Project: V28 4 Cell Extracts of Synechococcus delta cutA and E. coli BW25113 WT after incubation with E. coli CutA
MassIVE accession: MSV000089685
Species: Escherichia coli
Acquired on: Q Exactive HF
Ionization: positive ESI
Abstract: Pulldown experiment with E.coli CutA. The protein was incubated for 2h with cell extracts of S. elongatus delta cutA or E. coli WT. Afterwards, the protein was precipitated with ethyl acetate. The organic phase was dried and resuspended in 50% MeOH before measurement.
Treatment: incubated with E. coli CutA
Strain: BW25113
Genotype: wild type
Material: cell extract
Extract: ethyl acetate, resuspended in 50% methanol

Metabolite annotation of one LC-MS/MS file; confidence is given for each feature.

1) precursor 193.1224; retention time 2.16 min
> 193.122 100 (precursor)
> 149.096 36 (C10H13O+ (C2H4O lost))
> 164.984 19
> 175.112 14 (C12H15O+ (H2O lost))
> 147.117 12 (C11H15+ (CH2O2 lost))
> 147.080 11 (C10H11O+ (C2H6O lost))
> 133.101 9 (C10H13+ (C2H4O2 lost))
> 157.101 8 (C12H13+ (2 H2O lost))
> 91.055 6 (C7H7+)
> 81.070 4 (C6H9+)
> 148.990 3
> 131.085 3 (C10H11+ (C2H6O2 lost))
> 137.096 3 (C9H13O+ (C3H4O lost))
> 147.069 3
> 57.034 2 (C3H5O+)
Annotation: Ion formula C12H17O2+; adduct and structure open. Confidence 1.00.
Chance of each structure for C12H16O2 [M+H]+: Dimethylbenzylcarbinyl acetate, CC(=O)OC(C)(C)Cc1ccccc1: 0.23; 6-phenylhexanoic acid, O=C(O)CCCCCc1ccccc1: 0.04; none of these: 0.73

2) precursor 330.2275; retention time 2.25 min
> 98.097 100 (C6H12N+)
> 74.097 61 (C4H12N+)
> 58.066 54 (C3H8N+)
> 161.081 47 (C7H13O4+)
> 217.144 9 (C11H21O4+)
> 71.050 8 (C4H7O+)
> 57.071 6 (C4H9+)
> 101.060 4 (C5H9O2+)
> 148.945 4
> 70.917 4
> 79.038 4
> 107.857 4
Annotation: Ion formula C17H32NO5+; adduct and structure open. Confidence 0.92.

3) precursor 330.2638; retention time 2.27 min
> 98.097 100 (C6H12N+)
> 58.066 62 (C3H8N+)
> 161.081 54 (C7H13O4+)
> 330.264 29 (precursor)
> 74.097 25 (C4H12N+)
> 217.143 15
> 71.050 8 (C4H7O+)
> 101.060 8 (C5H9O2+)
> 83.050 7 (C5H7O+)
> 119.070 7 (C5H11O3+)
> 222.987 6
> 57.071 3
> 59.050 3
> 164.105 3
> 86.967 2
Annotation: Ion formula C18H36NO4+; adduct and structure open. Confidence 0.99.

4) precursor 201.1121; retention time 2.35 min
> 109.065 100 (C7H9O+ (C3H8O3 lost))
> 81.071 30 (C6H9+)
> 57.070 10 (C4H9+)
> 57.034 5 (C3H5O+)
> 113.964 4
> 159.969 4
> 79.055 3
> 114.055 3
> 183.099 3
> 117.950 2
> 74.988 2
> 67.076 2
> 145.156 2
Annotation: Ion formula C10H17O4+; adduct and structure open. Confidence 1.00.

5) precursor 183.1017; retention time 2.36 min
> 109.065 100 (C7H9O+ (C3H6O2 lost))
> 81.070 46 (C6H9+)
> 127.075 40 (C7H11O2+ (C3H4O lost))
> 183.103 31 (precursor)
> 113.964 23
> 74.097 20
> 155.975 17
> 57.034 15 (C3H5O+)
> 116.966 15
> 170.977 14
> 131.974 13
> 98.984 11
> 159.969 8
> 132.958 7
> 177.957 7
> 123.080 7 (C8H11O+ (C2H4O2 lost))
> 137.097 7 (C9H13O+ (CH2O2 lost))
> 51.941 6
> 102.948 6
> 57.070 5 (C4H9+)
> 142.981 5
> 170.060 5
Annotation: Ion formula C10H15O3+; adduct and structure open. Confidence 0.99.

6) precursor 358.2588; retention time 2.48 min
> 102.092 100 (C5H12NO+)
> 123.117 24 (C9H15+)
> 358.258 14 (precursor)
> 81.070 11 (C6H9+)
> 101.023 8 (C4H5O3+)
> 128.106 7 (C7H14NO+)
> 62.061 5 (C2H8NO+)
> 84.081 5 (C5H10N+)
> 151.196 4
> 57.070 4
> 58.888 3
> 74.097 3
Annotation: Tentative composition C19H36NO5+. Confidence 0.61.
Chance of each structure for C19H35NO5 [M+H]+: CCCCOC(=O)CCC(=O)OC1CC(C)(C)N(CCO)C(C)(C)C1 (in silico): 0.12; none of these: 0.88

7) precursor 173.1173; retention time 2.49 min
> 71.086 100 (C5H11+)
> 99.081 58 (C6H11O+ (C3H6O2 lost))
> 57.034 53 (C3H5O+)
> 173.117 32 (precursor)
> 117.091 29 (C6H13O2+ (C3H4O lost))
> 89.060 11 (C4H9O2+ (C5H8O lost))
> 75.045 5 (C3H7O2+ (C6H10O lost))
> 87.044 5 (C4H7O2+ (C5H10O lost))
Annotation: Ion formula C9H17O3+; adduct and structure open. Confidence 1.00.
Chance of each structure: [(2R)-2,3-dihydroxypropyl] hexanoate, CCCCCC(=O)OCC(O)CO as [M+H-H2O]+: 0.28; oxiran-2-ylmethyl hexanoate, CCCCCC(=O)OCC1CO1 as [M+H]+: 0.07; none of these: 0.65

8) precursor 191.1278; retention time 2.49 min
> 71.086 100 (C5H11+)
> 99.081 60 (C6H11O+ (C3H8O3 lost))
> 173.118 13 (C9H17O3+ (H2O lost))
> 117.091 11 (C6H13O2+ (C3H6O2 lost))
> 167.977 9
> 57.034 9 (C3H5O+)
> 139.982 7
> 116.966 4
> 75.045 3
> 90.947 2
Annotation: Ion C9H19O4+, likely [M+H]+ of C9H18O4; structure open. Confidence 0.99.
Chance of each structure for C9H18O4 [M+H]+: [(2R)-2,3-dihydroxypropyl] hexanoate, CCCCCC(=O)OCC(O)CO: 0.49; none of these: 0.51

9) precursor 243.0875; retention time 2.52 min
> 243.088 100 (precursor)
> 172.087 28 (C10H10N3+ (C2HNO2 lost))
> 216.077 26 (C11H10N3O2+ (HCN lost))
> 200.082 6 (C11H10N3O+ (HNCO lost))
> 198.066 5 (C11H8N3O+ (CH3NO lost))
> 169.122 2
> 190.097 1
> 218.093 1
> 174.102 1
Annotation: [M+H]+ of C12H10N4O2: lumichrome, Cc1cc2nc3[nH]c(=O)[nH]c(=O)c3nc2cc1C. Confidence 0.95.
Chance of each structure for C12H10N4O2 [M+H]+: lumichrome, Cc1cc2nc3[nH]c(=O)[nH]c(=O)c3nc2cc1C: 0.95; none of these: 0.05

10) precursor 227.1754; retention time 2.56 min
> 86.097 100 (C5H12N+)
> 182.154 26 (C11H20NO+ (CH3NO lost))
> 227.176 26 (precursor)
> 114.092 14 (C6H12NO+)
> 154.159 9 (C10H20N+ (C2H3NO2 lost))
> 199.180 6 (C11H23N2O+ (CO lost))
> 72.045 4
> 98.097 4
> 115.039 4
> 153.091 4
> 224.175 3
> 90.977 3
> 171.101 3
> 107.087 2
Annotation: Ion formula C12H23N2O2+; adduct and structure open. Likely class: Carboxylic acids and derivatives. Confidence 1.00.

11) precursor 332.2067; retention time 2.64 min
> 142.123 100 (C8H16NO+)
> 159.065 30 (C7H11O4+)
> 174.149 20 (C9H20NO2+)
> 100.076 18 (C5H10NO+)
> 115.039 16 (C5H7O3+)
> 332.208 10 (precursor)
> 232.118 9 (C10H18NO5+)
> 99.045 6 (C5H7O2+)
> 108.112 3
Annotation: Tentative composition C16H30NO6+. Confidence 0.83.

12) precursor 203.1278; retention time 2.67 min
> 83.086 100 (C6H11+)
> 55.055 34 (C4H7+)
> 111.081 29 (C7H11O+ (C3H8O3 lost))
> 129.091 21 (C7H13O2+ (C3H6O2 lost))
> 69.070 14 (C5H9+)
> 185.117 8 (C10H17O3+ (H2O lost))
> 55.018 6 (C3H3O+)
> 67.036 5
> 52.957 4
Annotation: Ion formula C10H19O4+; adduct and structure open. Confidence 1.00.
Chance of each structure: O=C(CCCCCCO)OCC(O)CO as [M+H-H2O]+ (in silico): 0.11; 2,3-dihydroxypropyl hept-4-enoate, CCC=CCCC(=O)OCC(O)CO as [M+H]+: 0.04; none of these: 0.85

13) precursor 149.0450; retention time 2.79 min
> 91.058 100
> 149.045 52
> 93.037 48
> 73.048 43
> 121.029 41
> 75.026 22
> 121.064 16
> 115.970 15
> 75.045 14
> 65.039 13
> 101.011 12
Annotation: No confident match or formula.

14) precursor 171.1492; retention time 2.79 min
> 89.071 100 (C3H9N2O+ (C6H10 lost))
> 171.149 93 (precursor)
> 72.045 87 (C3H6NO+ (C6H13N lost))
> 83.086 24 (C6H11+ (C3H8N2O lost))
> 55.055 11 (C4H7+)
Annotation: Ion C9H19N2O+, likely [M+H]+ of C9H18N2O; structure open. Confidence 0.90.
Chance of each structure for C9H18N2O [M+H]+: 3-Cyclohexyl-1,1-dimethylurea, CN(C)C(=O)NC1CCCCC1: 0.28; none of these: 0.72

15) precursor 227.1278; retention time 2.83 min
> 95.086 100 (C7H11+)
> 155.107 82 (C9H15O2+ (C3H4O2 lost))
> 109.101 46 (C8H13+)
> 137.096 37 (C9H13O+ (C3H6O3 lost))
> 154.981 29
> 67.055 27 (C5H7+)
> 119.086 25 (C9H11+)
> 199.007 25
> 85.029 24 (C4H5O2+)
> 57.034 19 (C3H5O+)
> 93.071 19 (C7H9+)
> 55.055 11 (C4H7+)
> 71.086 10 (C5H11+)
> 113.060 10 (C6H9O2+)
> 99.080 10 (C6H11O+)
> 71.050 9 (C4H7O+)
> 91.055 8 (C7H7+)
> 69.034 7 (C4H5O+)
> 142.981 6
> 180.997 6
> 168.998 5
> 99.044 5 (C5H7O2+)
> 127.111 5 (C8H15O+)
> 81.034 4 (C5H5O+)
> 101.060 4 (C5H9O2+)
> 81.070 4 (C6H9+)
> 211.008 4
Annotation: Ion C12H19O4+, likely [M+H]+ of C12H18O4; structure open. Confidence 0.93.

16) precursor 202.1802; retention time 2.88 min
> 149.132 100 (C11H17+ (2 H2O + NH3 lost))
> 83.086 92 (C6H11+)
> 69.071 85 (C5H9+)
> 167.143 44 (C11H19O+ (H2O + NH3 lost))
> 55.055 35 (C4H7+)
> 81.071 31 (C6H9+)
> 107.086 31 (C8H11+ (C3H13NO2 lost))
> 97.065 28 (C6H9O+)
> 93.070 27 (C7H9+)
> 57.071 24 (C4H9+)
> 111.081 21 (C7H11O+ (C4H13NO lost))
> 109.101 21 (C8H13+ (C3H11NO2 lost))
> 121.101 20 (C9H13+ (C2H11NO2 lost))
> 67.055 18 (C5H7+)
> 97.102 17 (C7H13+)
> 184.169 16 (C11H22NO+ (H2O lost))
> 95.086 12 (C7H11+)
> 71.086 12 (C5H11+)
> 125.096 11 (C8H13O+ (C3H11NO lost))
> 114.092 11 (C6H12NO+ (C5H12O lost))
> 57.034 9 (C3H5O+)
> 100.076 9 (C5H10NO+)
> 71.050 9 (C4H7O+)
> 125.132 7 (C9H17+ (C2H7NO2 lost))
> 85.102 7 (C6H13+)
> 86.060 7 (C4H8NO+)
> 202.180 6 (precursor)
> 123.118 6 (C9H15+ (C2H9NO2 lost))
> 85.065 6 (C5H9O+)
> 115.075 5 (C6H11O2+ (C5H13N lost))
> 83.050 5 (C5H7O+)
> 79.055 5 (C6H7+)
> 101.097 4
> 142.160 4
> 185.153 4
> 60.988 3
Annotation: Ion formula C11H24NO2+; adduct and structure open. Confidence 1.00.

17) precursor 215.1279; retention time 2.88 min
> 95.086 100 (C7H11+)
> 123.081 99 (C8H11O+ (C3H8O3 lost))
> 141.091 55 (C8H13O2+ (C3H6O2 lost))
> 74.097 33
> 81.070 32 (C6H9+)
> 79.055 31 (C6H7+)
> 105.070 19 (C8H9+)
> 215.128 17 (precursor)
> 197.118 8 (C11H17O3+ (H2O lost))
> 97.102 8 (C7H13+)
> 125.096 6 (C8H13O+ (C3H6O3 lost))
> 116.054 5
> 67.055 5 (C5H7+)
> 176.862 5
Annotation: Ion formula C11H19O4+; adduct and structure open. Confidence 1.00.

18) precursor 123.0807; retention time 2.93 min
> 67.055 100 (C5H7+ (C3H4O lost))
> 95.086 39 (C7H11+ (CO lost))
> 123.081 30 (precursor)
> 80.050 23
> 55.055 20 (C4H7+ (C4H4O lost))
> 93.070 19 (C7H9+ (CH2O lost))
> 95.050 16 (C6H7O+ (C2H4 lost))
> 81.071 11 (C6H9+ (C2H2O lost))
> 96.045 7
> 79.055 4 (C6H7+ (C2H4O lost))
> 91.054 4
> 53.039 3
> 100.025 3
> 117.966 2
Annotation: Ion formula C8H11O+; adduct and structure open. Confidence 1.00.
